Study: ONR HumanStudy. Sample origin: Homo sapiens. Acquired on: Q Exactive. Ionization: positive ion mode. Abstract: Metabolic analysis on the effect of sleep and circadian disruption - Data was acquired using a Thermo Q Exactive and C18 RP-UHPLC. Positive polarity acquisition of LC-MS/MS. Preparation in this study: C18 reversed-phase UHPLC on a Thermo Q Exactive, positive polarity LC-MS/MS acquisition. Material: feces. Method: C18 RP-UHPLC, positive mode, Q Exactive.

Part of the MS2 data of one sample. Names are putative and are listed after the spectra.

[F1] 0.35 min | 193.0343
68.9973 8 C3HO2+
87.0440 8
93.0697 3
107.9597 3
108.0807 7
111.0076 9 C5H3O3+ (CH6O4 lost)
111.0804 4
115.0024 4 C4H3O4+ (C2H6O3 lost)
129.0182 100 C5H5O4+ (CH2O2 + H2O lost)
129.0910 6
130.0217 8
135.0440 5
139.0027 38
147.0288 6 C5H7O5+ (CH2O2 lost)
157.0130 34 C6H5O5+ (2 H2O lost)
157.0857 5
188.9249 3
[F2] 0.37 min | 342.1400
69.0338 25 C4H5O+
73.0286 14 C3H5O2+
84.0809 16
85.0284 97 C4H5O2+
97.0284 67 C5H5O2+
99.0440 17 C5H7O2+
103.0389 59 C4H7O3+
109.0284 12 C6H5O2+
115.0390 53 C5H7O3+
127.0390 100 C6H7O3+
145.0496 75 C6H9O4+
155.0339 9 C7H7O4+
157.0493 15 C7H9O4+
159.0654 10 C7H11O4+
163.0600 55 C6H11O5+
175.0600 33 C7H11O5+
210.0903 13
307.1004 12 C12H19O9+ (H2O + NH3 lost)
[F3] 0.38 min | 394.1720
84.0815 3
85.0284 11 C4H5O2+
97.0282 6 C5H5O2+
109.0647 6 C7H9O+
119.0501 4
123.0453 4 C7H7O2+
127.0404 5
133.0285 6 C8H5O2+
137.0598 32 C8H9O2+
147.0442 19 C9H7O2+
165.0545 41 C9H9O3+
166.0594 5
166.0743 12
167.0724 6
179.0702 28 C10H11O3+
197.0808 100 C10H13O4+
198.0847 12
275.9924 6
[F4] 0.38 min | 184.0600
84.9596 24
95.0490 26 C6H7O+ (C2H3NO3 lost)
97.0646 12 C6H9O+ (C2HNO3 lost)
98.0599 15 C5H8NO+ (C3H2O3 lost)
109.0660 10 C7H9O+ (CHNO3 lost)
111.0440 11 C6H7O2+ (C2H3NO2 lost)
113.9636 29
116.0706 20
123.0442 20 C7H7O2+ (CH3NO2 lost)
125.0597 20 C7H9O2+ (CHNO2 lost)
131.9741 14
139.0391 11 C7H7O3+ (CH3NO lost)
139.0757 11
140.0706 28 C7H10NO2+ (CO2 lost)
148.0393 25 C8H6NO2+ (2 H2O lost)
153.0546 20
166.0497 100 C8H8NO3+ (H2O lost)
184.0602 68 precursor
[F5] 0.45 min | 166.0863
84.9597 22
102.9702 6
107.0490 3
120.0808 100 C8H10N+ (CH2O2 lost)
121.0841 10
131.0492 3
144.9974 5
166.0858 5 precursor
[F6] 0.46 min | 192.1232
69.0701 9 C5H9+
97.0648 29 C6H9O+ (C2H9NO3 lost)
101.0597 12 C5H9O2+ (C3H9NO2 lost)
107.9598 24
111.0804 36 C7H11O+ (CH7NO3 lost)
115.0754 36 C6H11O2+ (C2H7NO2 lost)
129.0181 22
129.0546 34 C6H9O3+ (C2H9NO lost)
129.0910 13 C7H13O2+ (CH5NO2 lost)
135.0442 9
139.0044 9
139.0754 100 C8H11O2+ (2 H2O + NH3 lost)
140.0787 12
157.0858 98 C8H13O3+ (H2O + NH3 lost)
158.0891 12
170.9730 10
175.0968 15 C8H15O4+ (NH3 lost)
188.9244 11
[F7] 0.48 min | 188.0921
71.0493 13 C4H7O+
79.0543 8 C6H7+
81.0699 21 C6H9+
83.0491 8 C5H7O+
86.0964 12 C5H12N+
87.0440 12 C4H7O2+
90.0549 15 C3H8NO2+ (C5H6O2 lost)
95.0490 12 C6H7O+ (C2H7NO3 lost)
97.0648 11 C6H9O+ (C2H5NO3 lost)
99.0440 100 C5H7O2+ (C3H7NO2 lost)
100.0473 7
111.0441 8 C6H7O2+ (C2H7NO2 lost)
115.0390 9 C5H7O3+ (C3H7NO lost)
125.0597 41 C7H9O2+ (CH5NO2 lost)
129.0546 8 C6H9O3+ (C2H5NO lost)
143.0703 8 C7H11O3+ (CH3NO lost)
153.0547 8 C8H9O3+ (H2O + NH3 lost)
171.0650 9 C8H11O4+ (NH3 lost)
[F8] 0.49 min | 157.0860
55.9348 32
69.0701 18 C5H9+ (C3H4O3 lost)
71.0493 19 C4H7O+ (C4H6O2 lost)
83.0491 11 C5H7O+ (C3H6O2 lost)
97.0076 11
97.0283 100 C5H5O2+ (C3H8O lost)
97.0647 51 C6H9O+ (C2H4O2 lost)
99.0439 33 C5H7O2+ (C3H6O lost)
106.9919 14
111.0440 17 C6H7O2+ (C2H6O lost)
111.0804 44 C7H11O+ (CH2O2 lost)
115.0753 14 C6H11O2+ (C2H2O lost)
125.0025 34
128.9507 35
135.9454 19
139.0754 30 C8H11O2+ (H2O lost)
146.9612 28
153.9558 14
[F9] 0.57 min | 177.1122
55.9348 11
81.0699 7 C6H9+ (C2H8O4 lost)
88.9683 9
95.0855 7 C7H11+ (CH6O4 lost)
97.0647 100 C6H9O+ (C2H8O3 lost)
98.0680 8
113.0596 6 C6H9O2+ (C2H8O2 lost)
123.0804 10
125.9611 7
128.9508 32
135.9454 14
141.0548 5
141.0911 72 C8H13O2+ (2 H2O lost)
142.0945 9
146.9613 27
153.9559 11
159.0650 5
172.9522 14
[F10] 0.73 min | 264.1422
95.0497 9 C6H7O+
99.0449 11 C5H7O2+
122.0723 11
125.0611 11 C7H9O2+
145.0659 10 C10H9O+
151.0768 9
165.0910 19 C10H13O2+ (CH9NO4 lost)
167.0726 13
169.0858 100 C9H13O3+ (C2H9NO3 lost)
170.0913 11
173.0621 14
183.1019 43 C10H15O3+ (CH7NO3 lost)
193.0857 18 C11H13O3+ (H9NO3 lost)
205.0889 11
211.0964 29 C11H15O4+ (2 H2O + NH3 lost)
229.1067 51 C11H17O5+ (H2O + NH3 lost)
230.1133 11
247.0628 9
[F11] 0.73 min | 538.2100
85.0292 25 C4H5O2+
103.0396 8 C4H7O3+
109.0289 5 C6H5O2+
109.0651 5 C7H9O+
127.0390 28 C6H7O3+
137.0614 19
145.0511 16
151.0411 6
163.0617 7
165.0545 40 C9H9O3+
181.0369 4
181.0518 23
197.0809 100 C10H13O4+
198.0874 8
253.7261 4
303.0865 33
447.3501 4
506.1487 5
[F12] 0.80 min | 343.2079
137.0599 4 C8H9O2+
181.0495 14
183.0992 100 C8H16NaO3+
184.1053 13

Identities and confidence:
F1 (193.0343): C6H8O7, [M+H]+: Citric acid or an isomer (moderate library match). C(C(=O)O)C(O)(CC(=O)O)C(=O)O
F2 (342.1400): The ion is C12H24NO10+.
F3 (394.1720): Ion C16H28NO10+, likely [M+NH4]+ of C16H24O10; structure open.
Ranked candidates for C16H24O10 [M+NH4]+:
- Guaiacylglycerol 2-glucoside, COc1cc(C(O)C(CO)OC2OC(CO)C(O)C(O)C2O)ccc1O (6%)
- COc1cc(C(O)C(O)CO)ccc1OC1OC(CO)C(O)C(O)C1O (6%)
- none of these (88%)
F4 (184.0600): The ion is C8H10NO4+.
F5 (166.0863): The ion is C9H12NO2+.
F6 (192.1232): Ion C8H18NO4+, likely [M+NH4]+ of C8H14O4; structure open.
F7 (188.0921): Ion C8H14NO4+, likely [M+H]+ of C8H13NO4; structure open.
Ranked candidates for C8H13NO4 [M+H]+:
- 2-(4-oxopentanoylamino)propanoic acid, CC(=O)CCC(=O)NC(C)C(=O)O (49%)
- none of these (51%)
F8 (157.0860): Ion C8H13O3+, likely [M+H]+ of C8H12O3; structure open.
F9 (177.1122): Ion C8H17O4+, likely [M+H]+ of C8H16O4; structure open.
Ranked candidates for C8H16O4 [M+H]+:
- CC(O)C1(O)CCC(O)OC1C (in silico) (18%)
- 2,3-Dihydropyrenophorolic acid, CC(O)CCC(O)CCC(=O)O (4%)
- none of these (78%)
F10 (264.1422): Ion C11H22NO6+, likely [M+NH4]+ of C11H18O6; structure open.
F11 (538.2100): The ion is C22H36NO14+.
F12 (343.2079): The ion is C16H32NaO6+.
